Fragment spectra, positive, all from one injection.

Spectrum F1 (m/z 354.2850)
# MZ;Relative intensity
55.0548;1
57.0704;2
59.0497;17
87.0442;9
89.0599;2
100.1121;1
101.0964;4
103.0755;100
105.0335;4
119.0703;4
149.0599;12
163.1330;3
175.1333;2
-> C17H40NO6+; most likely C17H36O6 as [M+NH4]+. No structure assigned. Likely class: Organooxygen compounds. Retention 289 s.
Ranked candidates for C17H36O6 [M+NH4]+: CCCCOCCOCCOCOCCOCCOCCCC 42%; something else 58%
Peaks: 103.0755 = C5H11O2+; 87.0442 = C4H7O2+; 59.0497 = C3H7O+

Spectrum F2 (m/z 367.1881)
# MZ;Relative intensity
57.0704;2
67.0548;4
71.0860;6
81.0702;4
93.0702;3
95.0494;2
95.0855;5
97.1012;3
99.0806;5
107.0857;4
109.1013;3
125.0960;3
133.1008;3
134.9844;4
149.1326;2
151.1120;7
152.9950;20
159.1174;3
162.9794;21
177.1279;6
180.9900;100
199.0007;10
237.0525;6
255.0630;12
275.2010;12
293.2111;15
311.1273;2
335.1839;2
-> C16H32O7P+; most likely C16H31O7P as [M+H]+. No structure assigned. Retention 286 s.
Peaks: 255.0630 = C8H16O7P+; 237.0525 = C8H14O6P+; 199.0007 = C4H8O7P+; 180.9900 = C4H6O6P+; 177.1279 = C12H17O+; 162.9794 = C4H4O5P+; 152.9950 = C3H6O5P+; 151.1120 = C10H15O+; 107.0857 = C8H11+; 99.0806 = C6H11O+; 95.0855 = C7H11+; 81.0702 = C6H9+; 71.0860 = C5H11+

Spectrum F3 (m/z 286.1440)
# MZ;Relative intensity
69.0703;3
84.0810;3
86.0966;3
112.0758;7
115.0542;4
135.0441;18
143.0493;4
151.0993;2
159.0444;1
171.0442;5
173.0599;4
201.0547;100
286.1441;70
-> Level 2: Piperine | C17H19NO3 | [M+H]+ | O=C(C=CC=Cc1ccc2c(c1)OCO2)N1CCCCC1. Belongs to Alkaloids and derivatives. Retention 272 s.
Peaks: 286.1441 = C17H20NO3+ precursor; 201.0547 = C12H9O3+ (piece *C(=O)C=CC=Cc1ccc2c(c1)OCO2); 173.0599 = C11H9O2+ (piece *C=CC=Cc1ccc2c(c1)OCO2); 171.0442 = C11H7O2+; 159.0444 = C10H7O2+; 143.0493 = C10H7O+; 135.0441 = C8H7O2+; 115.0542 = C9H7+; 112.0758 = C6H10NO+ (piece *C(=O)N1CCCCC1); 86.0966 = C5H12N+ (piece *N1CCCCC1); 84.0810 = C5H10N+ tetrahydropyridinium (piperidine type); 69.0703 = C5H9+

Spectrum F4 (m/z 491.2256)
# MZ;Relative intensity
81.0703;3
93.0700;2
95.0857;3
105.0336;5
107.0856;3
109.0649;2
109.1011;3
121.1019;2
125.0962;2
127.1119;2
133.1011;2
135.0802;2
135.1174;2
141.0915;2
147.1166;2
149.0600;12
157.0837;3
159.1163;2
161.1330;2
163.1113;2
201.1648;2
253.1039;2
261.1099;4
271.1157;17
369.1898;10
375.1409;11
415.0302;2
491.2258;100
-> C24H36NaO9+; most likely C24H36O9 as [M+Na]+. No structure assigned. Retention 289 s.
Peaks: 491.2258 = C24H36NaO9+ precursor; 375.1409 = C18H24NaO7+; 369.1898 = C17H30NaO7+; 271.1157 = C11H20NaO6+; 261.1099 = C13H18NaO4+; 201.1648 = C15H21+; 163.1113 = C11H15O+; 161.1330 = C12H17+; 159.1163 = C12H15+; 157.0837 = C6H14NaO3+; 149.0600 = C9H9O2+; 147.1166 = C11H15+; 141.0915 = C8H13O2+; 135.1174 = C10H15+; 135.0802 = C9H11O+; 133.1011 = C10H13+; 127.1119 = C8H15O+; 125.0962 = C8H13O+; 121.1019 = C9H13+; 109.1011 = C8H13+; 109.0649 = C7H9O+; 107.0856 = C8H11+; 105.0336 = C7H5O+; 95.0857 = C7H11+; 93.0700 = C7H9+; 81.0703 = C6H9+

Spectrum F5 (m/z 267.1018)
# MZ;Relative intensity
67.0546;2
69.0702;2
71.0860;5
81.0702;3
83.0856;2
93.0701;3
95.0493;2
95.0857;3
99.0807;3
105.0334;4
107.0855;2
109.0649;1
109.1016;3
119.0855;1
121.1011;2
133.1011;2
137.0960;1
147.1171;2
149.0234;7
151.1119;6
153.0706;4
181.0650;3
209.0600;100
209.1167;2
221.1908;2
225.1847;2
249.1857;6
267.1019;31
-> The ion is C17H15O3+. Retention 271 s.
Peaks: 267.1019 = C17H15O3+ precursor; 209.0600 = C14H9O2+ (C3H6O lost); 153.0706 = C12H9+; 149.0234 = C8H5O3+

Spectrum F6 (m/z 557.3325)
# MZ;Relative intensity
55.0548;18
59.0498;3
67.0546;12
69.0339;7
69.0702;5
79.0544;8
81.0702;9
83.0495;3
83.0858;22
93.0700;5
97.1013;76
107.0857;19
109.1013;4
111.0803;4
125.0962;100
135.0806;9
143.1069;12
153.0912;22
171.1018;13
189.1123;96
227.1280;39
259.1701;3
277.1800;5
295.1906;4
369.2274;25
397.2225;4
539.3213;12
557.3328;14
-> The ion is C29H49O10+. Retention 279 s.
Peaks: 557.3328 = C29H49O10+ precursor; 539.3213 = C29H47O9+ (H2O lost); 397.2225 = C21H33O7+; 369.2274 = C20H33O6+; 277.1800 = C17H25O3+; 227.1280 = C12H19O4+; 189.1123 = C9H17O4+; 171.1018 = C9H15O3+; 153.0912 = C9H13O2+; 143.1069 = C8H15O2+; 135.0806 = C9H11O+; 125.0962 = C8H13O+; 107.0857 = C8H11+; 97.1013 = C7H13+; 93.0700 = C7H9+; 83.0858 = C6H11+; 81.0702 = C6H9+; 79.0544 = C6H7+; 69.0702 = C5H9+; 69.0339 = C4H5O+; 67.0546 = C5H7+; 55.0548 = C4H7+

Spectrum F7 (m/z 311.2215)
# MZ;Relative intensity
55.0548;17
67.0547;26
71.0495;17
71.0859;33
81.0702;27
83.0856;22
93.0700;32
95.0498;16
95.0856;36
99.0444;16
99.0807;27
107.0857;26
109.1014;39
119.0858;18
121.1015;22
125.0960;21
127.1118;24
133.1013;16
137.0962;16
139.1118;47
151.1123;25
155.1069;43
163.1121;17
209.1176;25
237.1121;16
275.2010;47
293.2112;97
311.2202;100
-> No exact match. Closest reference: 8-hydroxy-8-(3-octyloxiran-2-yl)octanoic acid, CCCCCCCCC1OC1C(O)CCCCCCC(=O)O ([M+H-H2O]+ 297.2424), shifted by +13.9793 (+O -H2). Ion formula C18H31O4+. The scaffold is a hypothesis. Retention 266 s.
Peaks: 311.2202 = C18H31O4+ precursor; 293.2112 = C18H29O3+ (H2O lost); 275.2010 = C18H27O2+ (2 H2O lost); 163.1121 = C11H15O+; 155.1069 = C9H15O2+; 151.1123 = C10H15O+; 137.0962 = C9H13O+; 125.0960 = C8H13O+; 121.1015 = C9H13+; 119.0858 = C9H11+; 109.1014 = C8H13+; 107.0857 = C8H11+; 99.0807 = C6H11O+; 99.0444 = C5H7O2+; 95.0856 = C7H11+; 95.0498 = C6H7O+; 93.0700 = C7H9+; 83.0856 = C6H11+; 81.0702 = C6H9+; 71.0859 = C5H11+; 71.0495 = C4H7O+; 67.0547 = C5H7+; 55.0548 = C4H7+

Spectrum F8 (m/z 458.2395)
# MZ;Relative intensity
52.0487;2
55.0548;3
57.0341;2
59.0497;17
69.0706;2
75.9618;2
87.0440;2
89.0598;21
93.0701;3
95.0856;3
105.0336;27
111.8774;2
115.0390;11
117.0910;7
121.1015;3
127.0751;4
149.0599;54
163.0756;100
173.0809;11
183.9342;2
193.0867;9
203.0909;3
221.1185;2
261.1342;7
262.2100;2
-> C22H36NO9+; most likely C22H32O9 as [M+NH4]+. No structure assigned. Likely class: Benzene and substituted derivatives. Retention 262 s.
Peaks: 261.1342 = C12H21O6+; 193.0867 = C11H13O3+; 173.0809 = C8H13O4+; 163.0756 = C10H11O2+; 149.0599 = C9H9O2+; 117.0910 = C6H13O2+; 115.0390 = C5H7O3+; 105.0336 = C7H5O+; 89.0598 = C4H9O2+; 59.0497 = C3H7O+

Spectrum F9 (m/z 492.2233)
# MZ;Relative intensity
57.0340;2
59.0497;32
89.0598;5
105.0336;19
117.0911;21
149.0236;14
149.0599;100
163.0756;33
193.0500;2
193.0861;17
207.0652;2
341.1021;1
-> C25H34NO9+; most likely C25H30O9 as [M+NH4]+. No structure assigned. Retention 276 s.
Peaks: 193.0861 = C11H13O3+; 163.0756 = C10H11O2+; 149.0599 = C9H9O2+; 149.0236 = C8H5O3+; 117.0911 = C6H13O2+; 105.0336 = C7H5O+; 89.0598 = C4H9O2+; 59.0497 = C3H7O+

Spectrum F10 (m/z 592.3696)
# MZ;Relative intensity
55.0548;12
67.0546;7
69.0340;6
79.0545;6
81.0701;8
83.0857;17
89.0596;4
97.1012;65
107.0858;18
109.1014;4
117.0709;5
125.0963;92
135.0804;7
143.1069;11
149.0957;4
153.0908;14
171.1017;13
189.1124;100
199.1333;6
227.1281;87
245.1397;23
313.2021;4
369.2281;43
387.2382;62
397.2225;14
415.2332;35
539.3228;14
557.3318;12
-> C29H54NO11+; most likely C29H50O11 as [M+NH4]+. No structure assigned. Retention 279 s.
Peaks: 557.3318 = C29H49O10+ (H2O + NH3 lost); 539.3228 = C29H47O9+ (2 H2O + NH3 lost); 415.2332 = C21H35O8+; 387.2382 = C20H35O7+; 369.2281 = C20H33O6+; 245.1397 = C12H21O5+; 227.1281 = C12H19O4+; 199.1333 = C11H19O3+; 189.1124 = C9H17O4+; 171.1017 = C9H15O3+; 153.0908 = C9H13O2+; 143.1069 = C8H15O2+; 135.0804 = C9H11O+; 125.0963 = C8H13O+; 117.0709 = C9H9+; 107.0858 = C8H11+; 97.1012 = C7H13+; 89.0596 = C4H9O2+; 83.0857 = C6H11+; 81.0701 = C6H9+; 79.0545 = C6H7+; 69.0340 = C4H5O+; 67.0546 = C5H7+; 55.0548 = C4H7+

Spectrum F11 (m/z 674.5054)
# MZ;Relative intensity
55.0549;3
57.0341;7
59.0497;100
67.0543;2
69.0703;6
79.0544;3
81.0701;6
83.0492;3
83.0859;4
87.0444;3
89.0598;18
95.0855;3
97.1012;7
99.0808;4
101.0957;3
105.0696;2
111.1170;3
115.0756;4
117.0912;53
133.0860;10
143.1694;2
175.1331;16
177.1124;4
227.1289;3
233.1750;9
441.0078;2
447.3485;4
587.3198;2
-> C33H68O12, seen as [M+NH4]+; assigned to PPG (11), CC(O)COC(C)COC(C)COC(C)COC(C)COC(C)COC(C)COC(C)COC(C)COC(C)COC(C)CO. Likely class: Organooxygen compounds. Retention 281 s.
Ranked candidates for C33H68O12 [M+NH4]+: PPG (11), CC(O)COC(C)COC(C)COC(C)COC(C)COC(C)COC(C)COC(C)COC(C)COC(C)COC(C)CO 90%; something else 10%
Peaks: 233.1750 = C12H25O4+; 175.1331 = C9H19O3+; 133.0860 = C6H13O3+; 117.0912 = C6H13O2+; 115.0756 = C6H11O2+; 97.1012 = C7H13+; 89.0598 = C4H9O2+ (piece *COC(C)CO); 81.0701 = C6H9+; 69.0703 = C5H9+; 59.0497 = C3H7O+; 57.0341 = C3H5O+

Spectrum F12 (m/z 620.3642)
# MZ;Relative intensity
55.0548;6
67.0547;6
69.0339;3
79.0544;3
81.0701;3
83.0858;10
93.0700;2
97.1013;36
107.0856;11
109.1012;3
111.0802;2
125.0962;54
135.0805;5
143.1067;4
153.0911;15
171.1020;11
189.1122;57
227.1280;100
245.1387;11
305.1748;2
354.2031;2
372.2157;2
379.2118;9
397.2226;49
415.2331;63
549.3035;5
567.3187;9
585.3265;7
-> Ion formula probably C30H54NO12+. Retention 283 s.
Peaks: 585.3265 = C30H49O11+ (H2O + NH3 lost); 567.3187 = C30H47O10+ (2 H2O + NH3 lost); 415.2331 = C21H35O8+; 397.2226 = C21H33O7+; 245.1387 = C12H21O5+; 227.1280 = C12H19O4+; 189.1122 = C9H17O4+; 171.1020 = C9H15O3+; 153.0911 = C9H13O2+; 143.1067 = C8H15O2+; 135.0805 = C9H11O+; 125.0962 = C8H13O+; 107.0856 = C8H11+; 97.1013 = C7H13+; 83.0858 = C6H11+; 67.0547 = C5H7+; 55.0548 = C4H7+

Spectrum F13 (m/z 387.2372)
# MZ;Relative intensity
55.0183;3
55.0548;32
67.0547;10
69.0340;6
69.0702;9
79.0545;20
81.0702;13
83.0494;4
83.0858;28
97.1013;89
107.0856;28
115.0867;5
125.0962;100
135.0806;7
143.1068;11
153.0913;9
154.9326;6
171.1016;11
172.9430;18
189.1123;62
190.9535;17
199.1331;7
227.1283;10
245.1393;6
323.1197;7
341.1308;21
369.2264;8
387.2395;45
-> The ion is C20H35O7+. Retention 278 s.
Peaks: 387.2395 = C20H35O7+ precursor; 369.2264 = C20H33O6+ (H2O lost); 245.1393 = C12H21O5+; 227.1283 = C12H19O4+; 199.1331 = C11H19O3+; 189.1123 = C9H17O4+; 171.1016 = C9H15O3+; 153.0913 = C9H13O2+; 143.1068 = C8H15O2+; 135.0806 = C9H11O+; 125.0962 = C8H13O+; 107.0856 = C8H11+; 97.1013 = C7H13+; 83.0858 = C6H11+; 83.0494 = C5H7O+; 81.0702 = C6H9+; 79.0545 = C6H7+; 69.0702 = C5H9+; 69.0340 = C4H5O+; 67.0547 = C5H7+; 55.0548 = C4H7+

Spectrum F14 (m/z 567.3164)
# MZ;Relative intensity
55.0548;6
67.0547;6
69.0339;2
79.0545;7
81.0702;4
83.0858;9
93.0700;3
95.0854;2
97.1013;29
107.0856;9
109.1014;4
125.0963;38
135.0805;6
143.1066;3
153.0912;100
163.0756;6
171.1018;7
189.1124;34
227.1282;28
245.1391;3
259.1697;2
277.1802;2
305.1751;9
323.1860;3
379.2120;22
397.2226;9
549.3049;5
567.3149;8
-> Ion formula probably C30H47O10+. This ion alone may not settle the call. Retention 282 s.
Peaks: 567.3149 = C30H47O10+ precursor; 549.3049 = C30H45O9+ (H2O lost); 397.2226 = C21H33O7+; 379.2120 = C21H31O6+; 305.1751 = C18H25O4+; 227.1282 = C12H19O4+; 189.1124 = C9H17O4+; 171.1018 = C9H15O3+; 163.0756 = C10H11O2+; 153.0912 = C9H13O2+; 135.0805 = C9H11O+; 125.0963 = C8H13O+; 109.1014 = C8H13+; 107.0856 = C8H11+; 97.1013 = C7H13+; 83.0858 = C6H11+; 81.0702 = C6H9+; 79.0545 = C6H7+; 67.0547 = C5H7+; 55.0548 = C4H7+

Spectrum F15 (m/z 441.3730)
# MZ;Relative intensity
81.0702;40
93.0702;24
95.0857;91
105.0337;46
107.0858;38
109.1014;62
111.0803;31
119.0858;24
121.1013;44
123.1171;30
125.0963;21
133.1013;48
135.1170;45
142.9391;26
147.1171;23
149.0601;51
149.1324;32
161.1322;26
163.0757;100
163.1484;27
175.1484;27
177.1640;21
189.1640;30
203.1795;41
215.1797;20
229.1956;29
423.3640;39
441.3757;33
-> The ion is C30H49O2+. Likely class: Prenol lipids. Retention 263 s.
Peaks: 441.3757 = C30H49O2+ precursor; 423.3640 = C30H47O+ (H2O lost); 229.1956 = C17H25+; 215.1797 = C16H23+; 203.1795 = C15H23+; 189.1640 = C14H21+; 177.1640 = C13H21+; 175.1484 = C13H19+; 163.1484 = C12H19+; 163.0757 = C10H11O2+; 161.1322 = C12H17+; 149.1324 = C11H17+; 149.0601 = C9H9O2+; 147.1171 = C11H15+; 135.1170 = C10H15+; 133.1013 = C10H13+; 125.0963 = C8H13O+; 123.1171 = C9H15+; 121.1013 = C9H13+; 119.0858 = C9H11+; 111.0803 = C7H11O+; 109.1014 = C8H13+; 107.0858 = C8H11+; 105.0337 = C7H5O+; 95.0857 = C7H11+; 93.0702 = C7H9+; 81.0702 = C6H9+

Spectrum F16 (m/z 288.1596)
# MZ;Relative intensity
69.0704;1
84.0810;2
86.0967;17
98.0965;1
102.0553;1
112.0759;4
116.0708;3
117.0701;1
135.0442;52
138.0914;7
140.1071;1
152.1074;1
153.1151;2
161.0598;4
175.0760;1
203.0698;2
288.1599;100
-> Level 2: Piperanine | C17H21NO3 | [M+H]+ | O=C(C=CCCc1ccc2c(c1)OCO2)N1CCCCC1. Retention 267 s.
Peaks: 288.1599 = C17H22NO3+ precursor; 203.0698 = C12H11O3+ (piece *C(=O)C=CCCc1ccc2c(c1)OCO2); 175.0760 = C11H11O2+ (piece *C=CCCc1ccc2c(c1)OCO2); 161.0598 = C10H9O2+; 152.1074 = C9H14NO+ (piece *CC=CC(=O)N1CCCCC1); 140.1071 = C8H14NO+ (piece *C=CC(=O)N1CCCCC1); 138.0914 = C8H12NO+ (piece *C=CC(=O)N1CCCCC1); 135.0442 = C8H7O2+ methylenedioxybenzyl or methoxybenzoyl; 117.0701 = C9H9+; 112.0759 = C6H10NO+ (piece *C(=O)N1CCCCC1); 98.0965 = C6H12N+; 86.0967 = C5H12N+ (piece *N1CCCCC1); 84.0810 = C5H10N+ tetrahydropyridinium (piperidine type); 69.0704 = C5H9+

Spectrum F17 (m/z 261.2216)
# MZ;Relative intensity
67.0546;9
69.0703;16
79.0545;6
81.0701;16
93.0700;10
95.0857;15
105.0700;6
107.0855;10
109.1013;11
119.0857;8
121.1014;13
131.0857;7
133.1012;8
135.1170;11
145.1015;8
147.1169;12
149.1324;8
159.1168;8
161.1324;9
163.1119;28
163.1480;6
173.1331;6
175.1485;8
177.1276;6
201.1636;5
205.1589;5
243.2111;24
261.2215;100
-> The ion is C18H29O+. Retention 268 s.
Peaks: 261.2215 = C18H29O+ precursor; 243.2111 = C18H27+ (H2O lost); 205.1589 = C14H21O+ (C4H8 lost); 201.1636 = C15H21+ (C3H8O lost); 177.1276 = C12H17O+ (C6H12 lost); 175.1485 = C13H19+ (C5H10O lost); 173.1331 = C13H17+ (C5H12O lost); 163.1480 = C12H19+ (C6H10O lost); 163.1119 = C11H15O+ (C7H14 lost); 161.1324 = C12H17+; 159.1168 = C12H15+; 149.1324 = C11H17+; 147.1169 = C11H15+; 145.1015 = C11H13+; 135.1170 = C10H15+; 133.1012 = C10H13+; 131.0857 = C10H11+; 121.1014 = C9H13+; 119.0857 = C9H11+; 109.1013 = C8H13+; 107.0855 = C8H11+; 105.0700 = C8H9+; 95.0857 = C7H11+; 93.0700 = C7H9+; 81.0701 = C6H9+; 79.0545 = C6H7+; 69.0703 = C5H9+; 67.0546 = C5H7+

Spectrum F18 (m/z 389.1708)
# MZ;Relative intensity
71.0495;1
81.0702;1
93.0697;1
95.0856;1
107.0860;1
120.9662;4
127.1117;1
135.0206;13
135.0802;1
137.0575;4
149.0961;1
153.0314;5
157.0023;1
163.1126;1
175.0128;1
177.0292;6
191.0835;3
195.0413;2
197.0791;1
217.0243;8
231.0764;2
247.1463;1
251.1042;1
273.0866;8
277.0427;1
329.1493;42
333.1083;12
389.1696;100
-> C16H31NaO7P+; most likely C16H31O7P as [M+Na]+. No structure assigned. Retention 267 s.
Peaks: 389.1696 = C16H31NaO7P+ precursor; 333.1083 = C12H23NaO7P+ (C4H8 lost); 329.1493 = C14H27NaO5P+ (C2H4O2 lost); 273.0866 = C10H19NaO5P+; 217.0243 = C6H11NaO5P+; 177.0292 = C4H11NaO4P+; 137.0575 = C6H10NaO2+

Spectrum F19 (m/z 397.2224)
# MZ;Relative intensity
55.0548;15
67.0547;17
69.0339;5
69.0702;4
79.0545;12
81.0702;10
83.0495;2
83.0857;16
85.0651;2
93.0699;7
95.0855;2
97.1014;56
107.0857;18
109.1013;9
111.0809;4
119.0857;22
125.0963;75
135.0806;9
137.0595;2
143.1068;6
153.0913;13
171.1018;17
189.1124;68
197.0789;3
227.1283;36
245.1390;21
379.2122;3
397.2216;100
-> Ion formula probably C21H33O7+. This ion alone may not settle the call. Retention 282 s.
Peaks: 397.2216 = C21H33O7+ precursor; 245.1390 = C12H21O5+; 227.1283 = C12H19O4+; 189.1124 = C9H17O4+; 171.1018 = C9H15O3+; 153.0913 = C9H13O2+; 143.1068 = C8H15O2+; 135.0806 = C9H11O+; 125.0963 = C8H13O+; 119.0857 = C9H11+; 111.0809 = C7H11O+; 109.1013 = C8H13+; 107.0857 = C8H11+; 97.1014 = C7H13+; 93.0699 = C7H9+; 83.0857 = C6H11+; 81.0702 = C6H9+; 79.0545 = C6H7+; 69.0702 = C5H9+; 69.0339 = C4H5O+; 67.0547 = C5H7+; 55.0548 = C4H7+

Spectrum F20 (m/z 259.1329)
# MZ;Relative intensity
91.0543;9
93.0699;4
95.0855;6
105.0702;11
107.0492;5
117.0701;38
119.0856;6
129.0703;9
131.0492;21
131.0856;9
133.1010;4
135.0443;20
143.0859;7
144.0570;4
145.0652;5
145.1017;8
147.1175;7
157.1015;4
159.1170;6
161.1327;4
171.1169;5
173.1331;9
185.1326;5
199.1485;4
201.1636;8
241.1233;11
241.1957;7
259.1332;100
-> The ion is C16H19O3+. Retention 283 s.
Peaks: 259.1332 = C16H19O3+ precursor; 241.1233 = C16H17O2+ (H2O lost); 185.1326 = C14H17+ (C2H2O3 lost); 173.1331 = C13H17+ (C3H2O3 lost); 171.1169 = C13H15+ (C3H4O3 lost); 161.1327 = C12H17+ (C4H2O3 lost); 159.1170 = C12H15+; 157.1015 = C12H13+; 147.1175 = C11H15+; 145.1017 = C11H13+; 145.0652 = C10H9O+; 144.0570 = C10H8O+•; 143.0859 = C11H11+; 135.0443 = C8H7O2+; 133.1010 = C10H13+; 131.0856 = C10H11+; 131.0492 = C9H7O+; 129.0703 = C10H9+; 119.0856 = C9H11+; 117.0701 = C9H9+; 107.0492 = C7H7O+; 105.0702 = C8H9+; 95.0855 = C7H11+; 93.0699 = C7H9+; 91.0543 = C7H7+

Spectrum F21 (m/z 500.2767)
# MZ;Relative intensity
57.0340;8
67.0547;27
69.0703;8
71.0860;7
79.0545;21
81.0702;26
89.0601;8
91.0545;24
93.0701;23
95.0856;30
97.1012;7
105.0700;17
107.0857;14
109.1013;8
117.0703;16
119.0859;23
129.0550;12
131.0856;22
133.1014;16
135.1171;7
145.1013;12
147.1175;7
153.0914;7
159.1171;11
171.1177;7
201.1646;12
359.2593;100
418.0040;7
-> LPE 20:5, C25H42NO7P, [M+H]+; lysophosphatidylethanolamine by its class-specific fragments. Retention 289 s.
Peaks: 359.2593 = C23H35O3+; 201.1646 = C15H21+; 171.1177 = C13H15+; 159.1171 = C12H15+; 153.0914 = C9H13O2+; 147.1175 = C11H15+; 145.1013 = C11H13+; 135.1171 = C10H15+; 133.1014 = C10H13+; 131.0856 = C10H11+; 129.0550 = C6H9O3+; 119.0859 = C9H11+; 117.0703 = C9H9+; 109.1013 = C8H13+; 107.0857 = C8H11+; 105.0700 = C8H9+; 97.1012 = C7H13+; 95.0856 = C7H11+; 93.0701 = C7H9+; 91.0545 = C7H7+; 81.0702 = C6H9+; 79.0545 = C6H7+; 71.0860 = C5H11+; 69.0703 = C5H9+; 67.0547 = C5H7+; 57.0340 = C3H5O+

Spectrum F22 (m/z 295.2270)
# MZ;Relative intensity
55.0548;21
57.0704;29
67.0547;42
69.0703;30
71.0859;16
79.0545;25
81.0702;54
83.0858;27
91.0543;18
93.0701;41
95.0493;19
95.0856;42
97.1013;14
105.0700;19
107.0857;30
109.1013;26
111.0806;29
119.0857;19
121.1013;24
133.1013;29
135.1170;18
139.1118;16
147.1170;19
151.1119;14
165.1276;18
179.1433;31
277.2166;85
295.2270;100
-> The ion is C18H31O3+. Retention 285 s.
Peaks: 295.2270 = C18H31O3+ precursor; 277.2166 = C18H29O2+ (H2O lost); 179.1433 = C12H19O+; 165.1276 = C11H17O+; 151.1119 = C10H15O+; 147.1170 = C11H15+; 139.1118 = C9H15O+; 135.1170 = C10H15+; 133.1013 = C10H13+; 121.1013 = C9H13+; 119.0857 = C9H11+; 111.0806 = C7H11O+; 109.1013 = C8H13+; 107.0857 = C8H11+; 105.0700 = C8H9+; 97.1013 = C7H13+; 95.0856 = C7H11+; 95.0493 = C6H7O+; 93.0701 = C7H9+; 91.0543 = C7H7+; 83.0858 = C6H11+; 81.0702 = C6H9+; 79.0545 = C6H7+; 71.0859 = C5H11+; 69.0703 = C5H9+; 67.0547 = C5H7+; 57.0704 = C4H9+; 55.0548 = C4H7+

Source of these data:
Source: Homo sapiens
Mass spectrometer: Q Exactive
Preparation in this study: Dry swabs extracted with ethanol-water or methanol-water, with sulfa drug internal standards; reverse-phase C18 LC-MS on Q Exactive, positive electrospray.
Sample metadata: method: C18 reverse phase, positive ESI, Q Exactive; time: day 8; material: saliva swab; clinical group: Staphylococcus aureus device infection; treatment: bacteriophage therapy with antibiotics; extract: methanol-water (4:1)
Data set: Bacteriophage
MassIVE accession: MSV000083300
